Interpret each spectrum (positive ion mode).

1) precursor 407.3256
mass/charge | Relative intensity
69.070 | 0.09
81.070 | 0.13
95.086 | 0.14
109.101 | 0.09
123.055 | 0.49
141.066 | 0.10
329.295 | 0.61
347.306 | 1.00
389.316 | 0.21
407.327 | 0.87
Best ion formula, uncertain: C24H43N2O3+. Elutes at 5.3 min.
Peaks:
  407.327: precursor
  389.316: C24H41N2O2+ loss of H2O
  347.306: C22H39N2O+ loss of C2H4O2
  329.295: C22H37N2+ loss of C2H6O3
  141.066: C6H9N2O2+
  123.055: C6H7N2O+
  109.101: C8H13+
  95.086: C7H11+
  81.070: C6H9+
  69.070: C5H9+

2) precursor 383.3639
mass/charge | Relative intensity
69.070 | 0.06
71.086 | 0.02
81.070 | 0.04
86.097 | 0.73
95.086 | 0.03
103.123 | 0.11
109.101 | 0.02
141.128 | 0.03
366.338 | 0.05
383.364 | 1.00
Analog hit: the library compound | CCCCCCCCCCCCCCC(=O)NCCCCCN | [M+H]+ | delta +56.0262 | +C3H4O. Formula C23H46N2O2, [M+H]+. The scaffold is a hypothesis. Elutes at 4.9 min.
Peaks:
  383.364: precursor
  366.338: C23H44NO2+ loss of NH3
  141.128: C9H17O+
  109.101: C8H13+
  103.123: C5H15N2+
  95.086: C7H11+
  86.097: C5H12N+
  81.070: C6H9+

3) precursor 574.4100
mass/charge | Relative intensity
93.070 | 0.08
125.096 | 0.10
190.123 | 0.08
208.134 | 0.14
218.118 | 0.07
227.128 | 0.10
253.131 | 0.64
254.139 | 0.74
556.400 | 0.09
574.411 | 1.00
Best ion formula, uncertain: C34H56NO6+. Elutes at 5.1 min.
Peaks:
  574.411: precursor
  556.400: C34H54NO5+ loss of H2O
  254.139: C13H20NO4+
  253.131: C13H19NO4+•
  227.128: C12H19O4+
  218.118: C13H16NO2+
  208.134: C12H18NO2+
  190.123: C12H16NO+
  125.096: C8H13O+
  93.070: C7H9+

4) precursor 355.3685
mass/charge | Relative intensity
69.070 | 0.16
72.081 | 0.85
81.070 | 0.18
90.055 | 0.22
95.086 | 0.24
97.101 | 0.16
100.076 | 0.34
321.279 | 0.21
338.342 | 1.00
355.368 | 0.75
C22H46N2O, seen as [M+H]+. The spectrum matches putrescine-C18:0, CCCCCCCCCCCCCCCCCC(=O)NCCCCN (MSI level 2). Chain, branch and double-bond positions are not determined. Elutes at 5.6 min.
Peaks:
  355.368: precursor
  338.342: C22H44NO+ loss of NH3
  100.076: C5H10NO+
  97.101: C7H13+
  95.086: C7H11+
  81.070: C6H9+
  72.081: C4H10N+
  69.070: C5H9+

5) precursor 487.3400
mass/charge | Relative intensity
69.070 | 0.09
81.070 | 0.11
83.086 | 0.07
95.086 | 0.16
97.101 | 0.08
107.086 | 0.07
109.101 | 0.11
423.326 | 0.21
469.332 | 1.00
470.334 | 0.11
Precursor ion composition C30H47O5+; no structure assigned. Elutes at 5.6 min.
Peaks:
  469.332: C30H45O4+ loss of H2O
  423.326: C29H43O2+ loss of CH2O2 + H2O
  109.101: C8H13+
  107.086: C8H11+
  97.101: C7H13+
  95.086: C7H11+
  83.086: C6H11+
  81.070: C6H9+
  69.070: C5H9+

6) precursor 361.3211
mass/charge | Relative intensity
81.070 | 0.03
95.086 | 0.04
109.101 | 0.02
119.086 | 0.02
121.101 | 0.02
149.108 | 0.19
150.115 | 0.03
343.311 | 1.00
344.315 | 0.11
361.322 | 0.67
The ion is C23H41N2O+. Elutes at 5.3 min.
Peaks:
  361.322: precursor
  343.311: C23H39N2+ loss of H2O
  149.108: C9H13N2+

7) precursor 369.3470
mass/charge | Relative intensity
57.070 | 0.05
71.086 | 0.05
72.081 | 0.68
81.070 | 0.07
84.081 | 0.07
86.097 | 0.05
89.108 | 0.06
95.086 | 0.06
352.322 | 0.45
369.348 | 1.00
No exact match. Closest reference: palmitoylputrescine, CCCCCCCCCCCCCCCC(=O)NCCCCN ([M+H]+ 327.3370), shifted by +42.0106 (+C2H2O). Formula C22H44N2O2, [M+H]+. The scaffold is a hypothesis. Elutes at 4.8 min.
Peaks:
  369.348: precursor
  352.322: C22H42NO2+ loss of NH3
  95.086: C7H11+
  89.108: C4H13N2+
  81.070: C6H9+
  72.081: C4H10N+
  71.086: C5H11+
  57.070: C4H9+

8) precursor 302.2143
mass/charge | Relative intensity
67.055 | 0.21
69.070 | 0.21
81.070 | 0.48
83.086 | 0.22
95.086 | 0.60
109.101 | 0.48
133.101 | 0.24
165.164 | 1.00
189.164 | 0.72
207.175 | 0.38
Best ion formula, uncertain: C16H32NO2S+. Elutes at 4.6 min.
Peaks:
  207.175: C14H23O+ loss of C2H9NOS
  189.164: C14H21+ loss of C2H11NO2S
  165.164: C12H21+ loss of C4H11NO2S
  133.101: C10H13+ loss of C6H19NO2S
  109.101: C8H13+ loss of C8H19NO2S
  95.086: C7H11+
  83.086: C6H11+
  81.070: C6H9+
  69.070: C5H9+
  67.055: C5H7+

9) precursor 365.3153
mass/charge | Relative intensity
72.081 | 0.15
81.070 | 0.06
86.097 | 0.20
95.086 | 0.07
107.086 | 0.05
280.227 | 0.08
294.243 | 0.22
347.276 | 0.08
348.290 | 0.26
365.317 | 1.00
Best ion formula, uncertain: C22H41N2O2+. Elutes at 4.6 min.
Peaks:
  365.317: precursor
  348.290: C22H38NO2+ loss of NH3
  294.243: C18H32NO2+ loss of C4H9N
  280.227: C17H30NO2+ loss of C5H11N
  107.086: C8H11+
  95.086: C7H11+
  86.097: C5H12N+
  81.070: C6H9+
  72.081: C4H10N+

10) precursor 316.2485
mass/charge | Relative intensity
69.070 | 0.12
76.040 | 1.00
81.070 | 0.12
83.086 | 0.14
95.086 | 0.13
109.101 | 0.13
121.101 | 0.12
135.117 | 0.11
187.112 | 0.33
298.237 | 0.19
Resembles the [M+H]+ spectrum of 3-hydroxyhexadecanoyl glycine (CCCCCCCCCCCCCC(O)CC(=O)NCC(=O)O, m/z 330.2639); the precursor differs by -CH2. So [M+H]+ of C17H33NO4. Probably one CH2 fewer (demethylated form or lower homolog); the site is not known. The formula is firmer than the structure. Elutes at 5.1 min.
Peaks:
  298.237: C17H32NO3+ loss of H2O
  135.117: C10H15+ loss of C7H19NO4
  109.101: C8H13+
  95.086: C7H11+
  83.086: C6H11+
  81.070: C6H9+
  76.040: C2H6NO2+
  69.070: C5H9+

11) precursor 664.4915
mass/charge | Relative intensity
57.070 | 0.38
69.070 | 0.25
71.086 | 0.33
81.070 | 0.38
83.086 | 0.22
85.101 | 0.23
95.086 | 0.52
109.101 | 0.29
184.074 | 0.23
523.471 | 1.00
The ion is C35H71NO8P+. Likely class: Glycerophospholipids. Elutes at 5.6 min.
Peaks:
  523.471: C33H63O4+ loss of C2H8NO4P
  184.074: C5H15NO4P+
  109.101: C8H13+
  95.086: C7H11+
  85.101: C6H13+
  83.086: C6H11+
  81.070: C6H9+
  71.086: C5H11+
  69.070: C5H9+
  57.070: C4H9+

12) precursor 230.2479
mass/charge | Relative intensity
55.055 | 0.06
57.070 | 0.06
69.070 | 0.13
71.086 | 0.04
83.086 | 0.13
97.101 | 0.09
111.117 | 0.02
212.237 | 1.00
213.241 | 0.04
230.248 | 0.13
The ion is C14H32NO+. Elutes at 4.5 min.
Peaks:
  230.248: precursor
  212.237: C14H30N+ loss of H2O
  97.101: C7H13+ loss of C7H19NO
  83.086: C6H11+ loss of C8H21NO
  69.070: C5H9+ loss of C9H23NO
  57.070: C4H9+ loss of C10H23NO
  55.055: C4H7+ loss of C10H25NO

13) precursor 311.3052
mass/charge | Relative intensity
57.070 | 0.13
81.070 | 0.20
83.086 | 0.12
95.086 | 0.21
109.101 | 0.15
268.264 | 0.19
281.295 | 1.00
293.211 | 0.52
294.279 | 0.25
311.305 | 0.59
The ion is C19H39N2O+. Elutes at 5.1 min.
Peaks:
  311.305: precursor
  294.279: C19H36NO+ loss of NH3
  281.295: C18H37N2+ loss of CH2O
  268.264: C17H34NO+ loss of C2H5N
  109.101: C8H13+
  95.086: C7H11+
  83.086: C6H11+
  81.070: C6H9+
  57.070: C4H9+

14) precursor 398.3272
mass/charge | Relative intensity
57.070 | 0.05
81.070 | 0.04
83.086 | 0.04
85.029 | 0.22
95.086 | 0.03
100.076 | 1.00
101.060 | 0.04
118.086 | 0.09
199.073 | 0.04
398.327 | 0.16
The ion is C23H44NO4+. Elutes at 5.3 min.
Peaks:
  398.327: precursor
  118.086: C5H12NO2+
  101.060: C5H9O2+
  100.076: C5H10NO+
  85.029: C4H5O2+
  57.070: C4H9+

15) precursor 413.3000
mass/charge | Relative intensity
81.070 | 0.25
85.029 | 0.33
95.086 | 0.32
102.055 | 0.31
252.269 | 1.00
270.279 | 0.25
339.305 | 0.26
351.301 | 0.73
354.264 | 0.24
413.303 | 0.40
Best ion formula, uncertain: C22H41N2O5+. Elutes at 4.9 min.
Peaks:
  413.303: precursor
  354.264: C20H36NO4+ loss of C2H5NO
  351.301: C21H39N2O2+ loss of CH2O3
  270.279: C17H36NO+ loss of C5H5NO4
  252.269: C17H34N+ loss of C5H7NO5
  102.055: C4H8NO2+
  95.086: C7H11+
  85.029: C4H5O2+
  81.070: C6H9+

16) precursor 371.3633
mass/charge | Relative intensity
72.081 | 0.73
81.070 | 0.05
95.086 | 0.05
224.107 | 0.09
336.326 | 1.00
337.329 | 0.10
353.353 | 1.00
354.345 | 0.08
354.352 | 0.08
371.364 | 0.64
Likely formula C22H46N2O2 ([M+H]+, ion C22H47N2O2+). Likely class: Fatty Acyls. Elutes at 4.7 min.
Ranked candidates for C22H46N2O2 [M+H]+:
  CCCCCCC(O)CCCCCCCCCCC(=O)NCCCCN (in silico): 0.12
  CCCCCCCCC(O)CCCCCCCCC(=O)NCCCCN (in silico): 0.04
  CCCCCCCCCC(O)CCCCCCCC(=O)NCCCCN (in silico): 0.03
  something else: 0.81
Peaks:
  371.364: precursor
  353.353: C22H45N2O+ loss of H2O
  336.326: C22H42NO+ loss of H2O + NH3
  95.086: C7H11+
  81.070: C6H9+
  72.081: C4H10N+

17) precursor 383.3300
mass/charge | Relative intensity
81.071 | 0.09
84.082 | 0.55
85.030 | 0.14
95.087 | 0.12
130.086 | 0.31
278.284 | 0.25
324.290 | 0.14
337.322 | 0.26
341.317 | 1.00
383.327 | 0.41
No confident match or formula. Elutes at 5.1 min.

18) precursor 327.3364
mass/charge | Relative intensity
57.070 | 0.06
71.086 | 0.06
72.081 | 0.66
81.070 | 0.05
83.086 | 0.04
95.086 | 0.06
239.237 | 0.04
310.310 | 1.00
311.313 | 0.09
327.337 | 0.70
[M+H]+, C20H42N2O, CCCCCCCCCCCCCCCC(=O)NCCCCN, palmitoylputrescine [level 2] The spectrum does not place double bonds or branches. Elutes at 5.2 min.
Peaks:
  327.337: precursor
  310.310: C20H40NO+ loss of NH3
  239.237: C16H31O+ loss of C4H12N2
  95.086: C7H11+
  83.086: C6H11+
  81.070: C6H9+
  72.081: C4H10N+
  71.086: C5H11+
  57.070: C4H9+

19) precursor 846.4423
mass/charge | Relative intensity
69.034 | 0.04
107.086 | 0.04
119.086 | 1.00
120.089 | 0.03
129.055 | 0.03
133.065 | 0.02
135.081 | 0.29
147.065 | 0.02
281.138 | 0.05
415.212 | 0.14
No confident match or formula. Elutes at 4.9 min.

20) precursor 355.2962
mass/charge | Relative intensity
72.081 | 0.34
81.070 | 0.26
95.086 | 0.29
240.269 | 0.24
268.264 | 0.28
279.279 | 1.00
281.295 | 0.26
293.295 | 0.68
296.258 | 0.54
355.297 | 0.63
Best ion formula, uncertain: C20H39N2O3+. Elutes at 4.9 min.
Peaks:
  355.297: precursor
  296.258: C18H34NO2+ loss of C2H5NO
  293.295: C19H37N2+ loss of CH2O3
  281.295: C18H37N2+ loss of C2H2O3
  279.279: C18H35N2+ loss of C2H4O3
  268.264: C17H34NO+ loss of C3H5NO2
  240.269: C16H34N+ loss of C4H5NO3
  95.086: C7H11+
  81.070: C6H9+
  72.081: C4H10N+

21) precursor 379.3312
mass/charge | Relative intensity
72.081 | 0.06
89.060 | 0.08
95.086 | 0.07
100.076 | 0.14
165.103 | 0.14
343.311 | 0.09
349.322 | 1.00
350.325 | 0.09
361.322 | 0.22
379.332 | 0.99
Best ion formula, uncertain: C23H43N2O2+. Elutes at 5.4 min.
Peaks:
  379.332: precursor
  361.322: C23H41N2O+ loss of H2O
  349.322: C22H41N2O+ loss of CH2O
  343.311: C23H39N2+ loss of 2 H2O
  165.103: C9H13N2O+
  100.076: C5H10NO+
  95.086: C7H11+
  72.081: C4H10N+

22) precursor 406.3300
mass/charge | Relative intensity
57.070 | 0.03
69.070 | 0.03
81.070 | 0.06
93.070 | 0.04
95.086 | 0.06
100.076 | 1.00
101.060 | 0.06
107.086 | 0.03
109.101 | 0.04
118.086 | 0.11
Level 3: related to FA 20:3 amide of gamma-aminobutyric acid, with +CH2 (+14.0157 Da). Likely C25H43NO3, observed as [M+H]+. Reads as one more CH2 (methylated form or homolog). Treat the relationship as a lead only. Elutes at 5.5 min.
Peaks:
  118.086: C5H12NO2+
  109.101: C8H13+
  107.086: C8H11+
  101.060: C5H9O2+
  100.076: C5H10NO+
  95.086: C7H11+
  93.070: C7H9+
  81.070: C6H9+

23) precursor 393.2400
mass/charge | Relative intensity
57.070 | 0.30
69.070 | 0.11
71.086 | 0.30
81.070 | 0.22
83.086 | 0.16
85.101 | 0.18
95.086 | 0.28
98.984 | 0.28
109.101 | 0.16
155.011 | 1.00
The ion is C19H38O6P+. Likely class: Glycerophospholipids. Elutes at 5.5 min.
Ranked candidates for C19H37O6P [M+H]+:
  CPA(16:0/0:0), CCCCCCCCCCCCCCCC(=O)OCC1COP(=O)(O)O1: 0.30
  something else: 0.70
Peaks:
  155.011: C3H8O5P+
  109.101: C8H13+
  98.984: H4O4P+
  95.086: C7H11+
  85.101: C6H13+
  83.086: C6H11+
  81.070: C6H9+
  71.086: C5H11+
  69.070: C5H9+
  57.070: C4H9+

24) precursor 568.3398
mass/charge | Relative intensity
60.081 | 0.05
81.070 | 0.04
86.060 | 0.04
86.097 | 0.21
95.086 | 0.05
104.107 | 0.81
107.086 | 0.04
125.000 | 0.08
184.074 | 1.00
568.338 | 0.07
lysophosphatidylcholine; LPC 22:6; C30H50NO7P; [M+H]+. Elutes at 5.1 min.
Peaks:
  568.338: precursor
  184.074: C5H15NO4P+
  125.000: C2H6O4P+
  107.086: C8H11+
  104.107: C5H14NO+
  95.086: C7H11+
  86.097: C5H12N+
  86.060: C4H8NO+
  60.081: C3H10N+

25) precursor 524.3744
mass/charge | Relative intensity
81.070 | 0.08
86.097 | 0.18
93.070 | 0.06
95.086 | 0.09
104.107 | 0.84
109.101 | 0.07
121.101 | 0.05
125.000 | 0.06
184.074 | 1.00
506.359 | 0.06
[M+H]+ of C26H54NO7P. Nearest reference: LPC 18:0; the fit is partial. Elutes at 5.6 min.
Peaks:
  506.359: C26H53NO6P+ loss of H2O
  184.074: C5H15NO4P+
  125.000: C2H6O4P+
  104.107: C5H14NO+
  95.086: C7H11+
  86.097: C5H12N+
  81.070: C6H9+

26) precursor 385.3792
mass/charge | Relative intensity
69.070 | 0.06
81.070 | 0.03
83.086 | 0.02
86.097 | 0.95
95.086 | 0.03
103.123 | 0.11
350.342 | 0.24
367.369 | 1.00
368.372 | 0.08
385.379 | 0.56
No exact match. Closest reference: 3-hydroxytetradecanoyl cadaverine, CCCCCCCCCCCC(O)CC(=O)NCCCCCN ([M+H]+ 329.3163), shifted by +56.0626 (+C4H8). So [M+H]+ of C23H48N2O2. Likely change: C4H8 more (longer chain). Treat the relationship as a lead only. Elutes at 4.8 min.
Peaks:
  385.379: precursor
  367.369: C23H47N2O+ loss of H2O
  350.342: C23H44NO+ loss of H2O + NH3
  103.123: C5H15N2+
  86.097: C5H12N+
  83.086: C6H11+
  81.070: C6H9+
  69.070: C5H9+

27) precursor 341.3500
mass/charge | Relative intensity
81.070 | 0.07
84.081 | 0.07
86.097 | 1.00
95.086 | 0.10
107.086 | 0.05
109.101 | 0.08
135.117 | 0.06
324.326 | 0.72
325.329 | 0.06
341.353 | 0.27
Likely formula C21H44N2O ([M+H]+, ion C21H45N2O+). Likely class: Fatty Acyls. Elutes at 4.8 min.
Ranked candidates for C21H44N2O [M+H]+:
  N-(5-aminopentyl)hexadecanamide, CCCCCCCCCCCCCCCC(=O)NCCCCCN (in silico): 0.12
  something else: 0.88
Peaks:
  341.353: precursor
  324.326: C21H42NO+ loss of NH3
  135.117: C10H15+
  109.101: C8H13+
  107.086: C8H11+
  95.086: C7H11+
  86.097: C5H12N+
  84.081: C5H10N+
  81.070: C6H9+

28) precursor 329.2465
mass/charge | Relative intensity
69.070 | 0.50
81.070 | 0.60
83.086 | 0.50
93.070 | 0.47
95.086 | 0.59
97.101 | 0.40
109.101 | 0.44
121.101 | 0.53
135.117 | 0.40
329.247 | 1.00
The ion is C22H33O2+. Likely class: Fatty Acyls. Elutes at 5.6 min.
Peaks:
  329.247: precursor
  135.117: C10H15+ loss of C12H18O2
  109.101: C8H13+
  97.101: C7H13+
  95.086: C7H11+
  93.070: C7H9+
  83.086: C6H11+
  81.070: C6H9+
  69.070: C5H9+

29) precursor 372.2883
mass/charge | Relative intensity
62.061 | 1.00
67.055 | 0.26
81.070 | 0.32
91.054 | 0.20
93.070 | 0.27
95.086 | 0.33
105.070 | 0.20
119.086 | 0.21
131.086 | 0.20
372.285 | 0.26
N-acylethanolamine; NAE 22:6; C24H37NO2; [M+H]+. The chain is known only by its carbons and double bonds. Elutes at 5.4 min.
Peaks:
  131.086: C10H11+
  119.086: C9H11+
  105.070: C8H9+
  95.086: C7H11+
  93.070: C7H9+
  91.054: C7H7+
  81.070: C6H9+
  67.055: C5H7+
  62.061: C2H8NO+

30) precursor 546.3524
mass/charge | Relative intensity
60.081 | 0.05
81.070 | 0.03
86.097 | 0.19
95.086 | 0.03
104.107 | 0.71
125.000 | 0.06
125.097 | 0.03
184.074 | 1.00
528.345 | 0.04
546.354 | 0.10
LPC 20:3, C28H52NO7P, [M+H]+; lysophosphatidylcholine by its class-specific fragments. Elutes at 5.1 min.
Peaks:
  546.354: precursor
  184.074: C5H15NO4P+
  125.000: C2H6O4P+
  104.107: C5H14NO+
  86.097: C5H12N+
  60.081: C3H10N+

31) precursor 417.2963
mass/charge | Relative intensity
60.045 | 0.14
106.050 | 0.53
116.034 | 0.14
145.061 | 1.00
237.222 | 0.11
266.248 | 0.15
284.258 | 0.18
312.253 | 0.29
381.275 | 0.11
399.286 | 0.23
Likely formula C21H40N2O6 ([M+H]+, ion C21H41N2O6+). Likely class: Carboxylic acids and derivatives. Elutes at 5.0 min.
Ranked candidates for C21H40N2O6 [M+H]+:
  CCCCCCCCCCCCCC(O)CC(=O)NCC(=O)NC(CO)C(=O)O (in silico): 0.15
  CC(C)CCCCCCCCCCC(O)CC(=O)NCC(=O)NC(CO)C(=O)O (in silico): 0.06
  something else: 0.79
Peaks:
  399.286: C21H39N2O5+ loss of H2O
  381.275: C21H37N2O4+ loss of 2 H2O
  312.253: C18H34NO3+ loss of C3H7NO3
  284.258: C17H34NO2+ loss of C4H7NO4
  266.248: C17H32NO+ loss of C4H9NO5
  237.222: C16H29O+ loss of C5H12N2O5
  145.061: C5H9N2O3+
  116.034: C4H6NO3+
  106.050: C3H8NO3+
  60.045: C2H6NO+

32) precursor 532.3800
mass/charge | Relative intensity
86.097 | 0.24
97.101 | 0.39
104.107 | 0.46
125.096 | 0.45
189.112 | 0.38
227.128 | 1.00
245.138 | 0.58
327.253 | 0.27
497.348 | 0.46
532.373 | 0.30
The ion is C28H54NO8+. Elutes at 5.4 min.
Peaks:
  497.348: C28H49O7+ loss of H2O + NH3
  327.253: C19H35O4+
  245.138: C12H21O5+
  227.128: C12H19O4+
  189.112: C9H17O4+
  125.096: C8H13O+
  97.101: C7H13+

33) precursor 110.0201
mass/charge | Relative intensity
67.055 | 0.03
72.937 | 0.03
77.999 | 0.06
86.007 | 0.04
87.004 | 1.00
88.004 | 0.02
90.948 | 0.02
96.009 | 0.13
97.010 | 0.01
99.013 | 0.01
Not annotated. Elutes at 5.3 min.

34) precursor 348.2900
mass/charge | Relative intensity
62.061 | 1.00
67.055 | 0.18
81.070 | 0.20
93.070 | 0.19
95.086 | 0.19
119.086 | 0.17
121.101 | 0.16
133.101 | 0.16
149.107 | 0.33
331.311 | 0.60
NAE 20:4, C22H37NO2, [M+H]+; N-acylethanolamine by its class-specific fragments. Elutes at 5.4 min.
Peaks:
  133.101: C10H13+
  119.086: C9H11+
  95.086: C7H11+
  93.070: C7H9+
  81.070: C6H9+
  67.055: C5H7+
  62.061: C2H8NO+

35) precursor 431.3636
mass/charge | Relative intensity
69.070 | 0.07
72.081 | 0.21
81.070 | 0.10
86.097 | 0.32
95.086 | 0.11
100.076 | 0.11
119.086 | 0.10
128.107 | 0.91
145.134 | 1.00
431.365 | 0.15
Likely formula C27H46N2O2 ([M+H]+, ion C27H47N2O2+). Elutes at 5.5 min.
Peaks:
  431.365: precursor
  145.134: C7H17N2O+
  128.107: C7H14NO+
  119.086: C9H11+
  100.076: C5H10NO+
  95.086: C7H11+
  86.097: C5H12N+
  81.070: C6H9+
  72.081: C4H10N+
  69.070: C5H9+

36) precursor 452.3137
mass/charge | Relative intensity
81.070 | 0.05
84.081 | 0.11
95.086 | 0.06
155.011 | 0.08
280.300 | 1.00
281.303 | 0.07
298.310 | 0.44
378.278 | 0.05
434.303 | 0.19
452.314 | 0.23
[M+H]+ of LPE O-17:1, C22H46NO6P. Elutes at 5.3 min.
Peaks:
  452.314: precursor
  434.303: C22H45NO5P+ loss of H2O
  378.278: C19H41NO4P+ loss of C3H6O2
  298.310: C19H40NO+ loss of C3H7O5P
  280.300: C19H38N+ loss of C3H9O6P
  155.011: C3H8O5P+
  95.086: C7H11+
  84.081: C5H10N+
  81.070: C6H9+

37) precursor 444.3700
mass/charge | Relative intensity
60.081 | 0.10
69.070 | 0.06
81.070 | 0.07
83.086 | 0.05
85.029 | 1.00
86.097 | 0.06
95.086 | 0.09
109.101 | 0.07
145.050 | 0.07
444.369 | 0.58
Level 3: CAR 18:0;O | C25H49NO5 | [M+H]+. Elutes at 5.4 min.
Peaks:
  444.369: precursor
  145.050: C6H9O4+
  109.101: C8H13+
  95.086: C7H11+
  86.097: C5H12N+
  85.029: C4H5O2+
  83.086: C6H11+
  81.070: C6H9+
  69.070: C5H9+
  60.081: C3H10N+

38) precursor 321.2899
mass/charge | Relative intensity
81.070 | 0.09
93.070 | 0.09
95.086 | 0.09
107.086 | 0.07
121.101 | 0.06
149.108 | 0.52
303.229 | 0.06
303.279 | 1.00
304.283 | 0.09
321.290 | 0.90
Likely formula C20H36N2O ([M+H]+, ion C20H37N2O+). Elutes at 5.0 min.
Peaks:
  321.290: precursor
  303.279: C20H35N2+ loss of H2O
  149.108: C9H13N2+ loss of C11H24O
  107.086: C8H11+
  95.086: C7H11+
  93.070: C7H9+
  81.070: C6H9+

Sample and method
Organism: Homo sapiens
MS platform: Q Exactive
Run details: extract: ethanol-water (9:1); material: feces; method: C18 positive ESI, Q Exactive; clinical group: healthy
Dataset: Amerindians UrbanizationGradient
